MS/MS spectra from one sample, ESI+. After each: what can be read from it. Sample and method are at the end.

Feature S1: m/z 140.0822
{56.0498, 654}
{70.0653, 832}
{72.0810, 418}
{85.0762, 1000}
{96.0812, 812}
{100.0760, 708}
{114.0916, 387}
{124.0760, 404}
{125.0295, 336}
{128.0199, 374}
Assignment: Ion formula C6H10N3O+; adduct and structure open. (p = 0.99). Elutes at 6.8 min.
Peak assignments: 56.0498 C3H6N+ (loss of C3H4N2O) | 70.0653 C4H8N+ (loss of C2H2N2O) | 72.0810 C4H10N+ (loss of C2N2O) | 85.0762 C4H9N2+ (loss of C2HNO) | 100.0760 C5H10NO+ (loss of CN2)

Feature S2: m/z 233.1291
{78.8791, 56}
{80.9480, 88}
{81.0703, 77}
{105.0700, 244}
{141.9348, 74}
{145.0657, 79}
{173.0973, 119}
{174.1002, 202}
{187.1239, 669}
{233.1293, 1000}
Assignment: Likely formula C13H16N2O2 ([M+H]+, ion C13H17N2O2+). (p = 0.95). Elutes at 9.4 min.
Peak assignments: 81.0703 C6H9+ (loss of C7H8N2O2) | 105.0700 C8H9+ (loss of C5H8N2O2) | 145.0657 C10H9O+ (loss of C3H8N2O) | 173.0973 C12H13O+ (loss of CH4N2O) | 187.1239 C12H15N2+ (loss of CH2O2) | 233.1293 C13H17N2O2+ (precursor)
Ranked candidates for C13H16N2O2 [M+H]+: Pirmagrel, O=C(O)CCCCCc1cccc2cncn12, p=45% | none of these, p=55%

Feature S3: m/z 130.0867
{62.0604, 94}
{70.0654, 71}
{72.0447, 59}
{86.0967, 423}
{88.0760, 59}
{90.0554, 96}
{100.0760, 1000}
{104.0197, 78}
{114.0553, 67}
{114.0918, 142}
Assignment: Likely formula C6H11NO2 ([M+H]+, ion C6H12NO2+). (p = 0.92). Elutes at 6.1 min.
Peak assignments: 62.0604 C2H8NO+ (loss of C4H4O) | 70.0654 C4H8N+ (loss of C2H4O2) | 72.0447 C3H6NO+ (loss of C3H6O) | 86.0967 C5H12N+ (loss of CO2) | 88.0760 C4H10NO+ (loss of C2H2O) | 90.0554 C3H8NO2+ (loss of C3H4) | 100.0760 C5H10NO+ (loss of CH2O) | 114.0553 C5H8NO2+ (loss of CH4)

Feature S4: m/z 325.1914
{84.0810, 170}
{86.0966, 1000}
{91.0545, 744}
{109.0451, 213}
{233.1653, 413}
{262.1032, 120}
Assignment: Ion formula C20H25N2O2+; adduct and structure open. (p = 0.99). Elutes at 12.9 min.
Peak assignments: 84.0810 C5H10N+ | 86.0966 C5H12N+ | 91.0545 C7H7+ | 233.1653 C14H21N2O+ (loss of C6H4O)

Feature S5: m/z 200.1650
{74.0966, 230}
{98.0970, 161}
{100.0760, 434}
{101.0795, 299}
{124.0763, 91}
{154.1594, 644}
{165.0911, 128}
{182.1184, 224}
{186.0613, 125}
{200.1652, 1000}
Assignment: Likely formula C11H21NO2 ([M+H]+, ion C11H22NO2+). Class: Carboxylic acids and derivatives. (p = 0.96). Elutes at 8.4 min.
Peak assignments: 74.0966 C4H12N+ (loss of C7H10O2) | 98.0970 C6H12N+ (loss of C5H10O2) | 100.0760 C5H10NO+ (loss of C6H12O) | 154.1594 C10H20N+ (loss of CH2O2) | 200.1652 C11H22NO2+ (precursor)

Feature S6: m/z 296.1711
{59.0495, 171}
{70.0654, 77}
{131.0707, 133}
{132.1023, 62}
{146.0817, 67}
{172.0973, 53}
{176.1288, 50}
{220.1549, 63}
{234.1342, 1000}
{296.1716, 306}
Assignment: Ion formula C12H26NO7+; adduct and structure open. Class: Carboxylic acids and derivatives. (p = 0.99). Elutes at 4.1 min.
Peak assignments: 59.0495 C3H7O+ | 70.0654 C4H8N+ | 131.0707 C6H11O3+ (loss of C6H15NO4) | 132.1023 C6H14NO2+ (loss of C6H12O5) | 146.0817 C6H12NO3+ (loss of C6H14O4) | 176.1288 C8H18NO3+ (loss of C4H8O4) | 220.1549 C10H22NO4+ (loss of C2H4O3) | 234.1342 C10H20NO5+ (loss of C2H6O2) | 296.1716 C12H26NO7+ (precursor)

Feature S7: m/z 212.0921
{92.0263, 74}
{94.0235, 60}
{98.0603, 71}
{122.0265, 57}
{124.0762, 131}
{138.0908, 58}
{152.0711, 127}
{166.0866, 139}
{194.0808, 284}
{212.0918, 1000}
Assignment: Ion formula C10H14NO4+; adduct and structure open. (p = 0.98). Elutes at 5.0 min.
Peak assignments: 92.0263 C6H4O+• | 98.0603 C5H8NO+ (loss of C5H6O3) | 124.0762 C7H10NO+ (loss of C3H4O3) | 138.0908 C8H12NO+ (loss of C2H2O3) | 152.0711 C8H10NO2+ (loss of C2H4O2) | 166.0866 C9H12NO2+ (loss of CH2O2) | 194.0808 C10H12NO3+ (loss of H2O) | 212.0918 C10H14NO4+ (precursor)
Ranked candidates for C10H13NO4 [M+H]+: Farinomalein, CC(C)C1=CC(=O)N(CCC(=O)O)C1=O, p=28% | none of these, p=72%

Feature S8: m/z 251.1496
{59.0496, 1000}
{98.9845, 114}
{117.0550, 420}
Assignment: Likely formula C11H22O6 ([M+H]+, ion C11H23O6+). (p = 0.84). Elutes at 8.7 min.
Peak assignments: 59.0496 C3H7O+ (loss of C8H16O5) | 117.0550 C5H9O3+ (loss of C6H14O3)

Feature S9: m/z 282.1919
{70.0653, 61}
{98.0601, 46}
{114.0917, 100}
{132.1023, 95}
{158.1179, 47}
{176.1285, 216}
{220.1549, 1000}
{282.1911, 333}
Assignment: Ion formula C12H28NO6+; adduct and structure open. (p = 0.99). Elutes at 6.9 min.
Peak assignments: 70.0653 C4H8N+ | 98.0601 C5H8NO+ (loss of C7H20O5) | 114.0917 C6H12NO+ (loss of C6H16O5) | 132.1023 C6H14NO2+ (loss of C6H14O4) | 176.1285 C8H18NO3+ (loss of C4H10O3) | 220.1549 C10H22NO4+ (loss of C2H6O2) | 282.1911 C12H28NO6+ (precursor)

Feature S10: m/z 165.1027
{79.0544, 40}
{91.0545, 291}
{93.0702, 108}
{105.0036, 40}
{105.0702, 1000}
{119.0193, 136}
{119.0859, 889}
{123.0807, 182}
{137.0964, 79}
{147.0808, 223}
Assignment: Ion formula C9H13N2O+; adduct and structure open. Class: Benzene and substituted derivatives. (p = 0.98). Elutes at 11.1 min.
Peak assignments: 79.0544 C6H7+ (loss of C3H6N2O) | 91.0545 C7H7+ (loss of C2H6N2O) | 93.0702 C7H9+ (loss of C2H4N2O) | 105.0702 C8H9+ (loss of CH4N2O) | 123.0807 C8H11O+ (loss of CH2N2)

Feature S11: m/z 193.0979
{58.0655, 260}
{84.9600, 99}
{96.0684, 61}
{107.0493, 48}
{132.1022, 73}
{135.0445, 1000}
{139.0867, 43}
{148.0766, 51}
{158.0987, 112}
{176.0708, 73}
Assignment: Ion formula C10H13N2O2+; adduct and structure open. (p = 0.95). Elutes at 7.3 min.
Peak assignments: 58.0655 C3H8N+ (loss of C7H5NO2) | 107.0493 C7H7O+ (loss of C3H6N2O) | 135.0445 C8H7O2+ (loss of C2H6N2) | 139.0867 C7H11N2O+ (loss of C3H2O) | 148.0766 C9H10NO+ (loss of CH3NO) | 176.0708 C10H10NO2+ (loss of NH3)

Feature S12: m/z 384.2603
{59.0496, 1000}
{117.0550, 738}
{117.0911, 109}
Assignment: Likely formula C17H34O8 ([M+NH4]+, ion C17H38NO8+). (p = 0.96). Elutes at 11.5 min.
Peak assignments: 59.0496 C3H7O+ | 117.0550 C5H9O3+ | 117.0911 C6H13O2+

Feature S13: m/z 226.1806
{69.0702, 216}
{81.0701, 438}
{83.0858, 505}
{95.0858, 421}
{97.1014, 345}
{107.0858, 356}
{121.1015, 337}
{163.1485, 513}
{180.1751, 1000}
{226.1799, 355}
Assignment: Ion formula C13H24NO2+; adduct and structure open. (p = 1.00). Elutes at 13.3 min.
Peak assignments: 69.0702 C5H9+ (loss of C8H15NO2) | 81.0701 C6H9+ (loss of C7H15NO2) | 83.0858 C6H11+ (loss of C7H13NO2) | 95.0858 C7H11+ (loss of C6H13NO2) | 97.1014 C7H13+ (loss of C6H11NO2) | 107.0858 C8H11+ (loss of C5H13NO2) | 121.1015 C9H13+ (loss of C4H11NO2) | 163.1485 C12H19+ (loss of CH5NO2) | 180.1751 C12H22N+ (loss of CH2O2) | 226.1799 C13H24NO2+ (precursor)
Ranked candidates: 13-amino-13-oxotridecanoic acid, NC(=O)CCCCCCCCCCCC(=O)O as [M+H-H2O]+ (in silico), p=9% | azacyclotetradecane-2,14-dione, O=C1CCCCCCCCCCCC(=O)N1 as [M+H]+, p=3% | 12-(methylamino)-12-oxododecanoic acid, CNC(=O)CCCCCCCCCCC(=O)O as [M+H-H2O]+, p=3% | none of these, p=85%

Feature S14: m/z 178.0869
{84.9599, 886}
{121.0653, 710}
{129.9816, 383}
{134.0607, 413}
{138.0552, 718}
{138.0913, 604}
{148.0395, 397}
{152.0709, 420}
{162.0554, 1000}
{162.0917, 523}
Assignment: Ion formula C10H12NO2+; adduct and structure open. (p = 0.97). Elutes at 8.2 min.
Peak assignments: 121.0653 C8H9O+ (loss of C2H3NO) | 134.0607 C8H8NO+ (loss of C2H4O) | 138.0552 C7H8NO2+ (loss of C3H4) | 148.0395 C8H6NO2+ (loss of C2H6) | 152.0709 C8H10NO2+ (loss of C2H2) | 162.0554 C9H8NO2+ (loss of CH4)

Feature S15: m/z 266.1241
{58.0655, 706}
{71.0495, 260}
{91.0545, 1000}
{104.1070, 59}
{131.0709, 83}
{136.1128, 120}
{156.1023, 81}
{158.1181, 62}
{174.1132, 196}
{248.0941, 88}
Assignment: The ion is best explained as C10H20NO7+. Elutes at 6.4 min.
Peak assignments: 71.0495 C4H7O+ (loss of C6H13NO6) | 91.0545 C7H7+ (loss of C3H13NO7) | 131.0709 C6H11O3+ (loss of C4H9NO4) | 156.1023 C8H14NO2+ (loss of C2H6O5) | 158.1181 C8H16NO2+ (loss of C2H4O5) | 174.1132 C8H16NO3+ (loss of C2H4O4)

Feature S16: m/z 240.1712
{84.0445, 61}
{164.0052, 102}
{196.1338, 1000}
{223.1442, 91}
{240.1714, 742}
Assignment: Ion formula C12H22N3O2+; adduct and structure open. (p = 0.96). Elutes at 10.0 min.
Peak assignments: 84.0445 C4H6NO+ (loss of C8H16N2O) | 196.1338 C11H18NO2+ (loss of CH4N2) | 223.1442 C12H19N2O2+ (loss of NH3) | 240.1714 C12H22N3O2+ (precursor)

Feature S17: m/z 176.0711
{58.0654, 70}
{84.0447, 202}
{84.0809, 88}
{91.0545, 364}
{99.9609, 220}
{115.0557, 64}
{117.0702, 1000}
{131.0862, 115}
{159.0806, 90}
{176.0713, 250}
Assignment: Ion formula C10H10NO2+; adduct and structure open. (p = 0.97). Elutes at 12.5 min.
Peak assignments: 84.0447 C4H6NO+ (loss of C6H4O) | 91.0545 C7H7+ (loss of C3H3NO2) | 117.0702 C9H9+ (loss of CHNO2) | 176.0713 C10H10NO2+ (precursor)

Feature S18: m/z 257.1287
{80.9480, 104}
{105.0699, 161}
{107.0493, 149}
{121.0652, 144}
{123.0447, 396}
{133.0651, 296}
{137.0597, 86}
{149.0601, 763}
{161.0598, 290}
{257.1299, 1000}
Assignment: Ion formula C15H17N2O2+; adduct and structure open. (p = 0.90). Elutes at 11.1 min.
Peak assignments: 105.0699 C8H9+ (loss of C7H8N2O2) | 107.0493 C7H7O+ (loss of C8H10N2O) | 121.0652 C8H9O+ (loss of C7H8N2O) | 123.0447 C7H7O2+ (loss of C8H10N2) | 133.0651 C9H9O+ (loss of C6H8N2O) | 137.0597 C8H9O2+ (loss of C7H8N2) | 149.0601 C9H9O2+ (loss of C6H8N2) | 161.0598 C10H9O2+ (loss of C5H8N2) | 257.1299 C15H17N2O2+ (precursor)

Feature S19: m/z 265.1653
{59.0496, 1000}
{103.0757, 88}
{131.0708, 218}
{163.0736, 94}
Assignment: Likely formula C12H24O6 ([M+H]+, ion C12H25O6+). (p = 0.95). Elutes at 9.3 min.
Peak assignments: 59.0496 C3H7O+ | 103.0757 C5H11O2+ (loss of C7H14O4) | 131.0708 C6H11O3+ (loss of C6H14O3)

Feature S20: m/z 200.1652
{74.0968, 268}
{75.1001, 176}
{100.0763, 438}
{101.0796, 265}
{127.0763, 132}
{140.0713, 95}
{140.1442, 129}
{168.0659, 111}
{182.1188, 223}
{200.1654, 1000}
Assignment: Ion formula C11H22NO2+; adduct and structure open. (p = 0.94). Elutes at 9.2 min.
Peak assignments: 74.0968 C4H12N+ (loss of C7H10O2) | 100.0763 C5H10NO+ (loss of C6H12O) | 127.0763 C7H11O2+ (loss of C4H11N) | 140.1442 C9H18N+ (loss of C2H4O2) | 200.1654 C11H22NO2+ (precursor)

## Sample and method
MS platform: Q Exactive
Study design: Swiss wastewater treatment plant effluent samples were measured by LC-HRMS/MS for retrospective non-target analysis in regulatory water monitoring. Samples come from many plants collected in two different weeks.
Preparation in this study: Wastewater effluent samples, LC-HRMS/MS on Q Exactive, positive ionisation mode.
Material: wastewater effluent
Method: positive mode LC-MS/MS Q Exactive
Study: Retrospective Non-target Analysis to Support Regulatory Water Monitoring of Swiss Wastewater
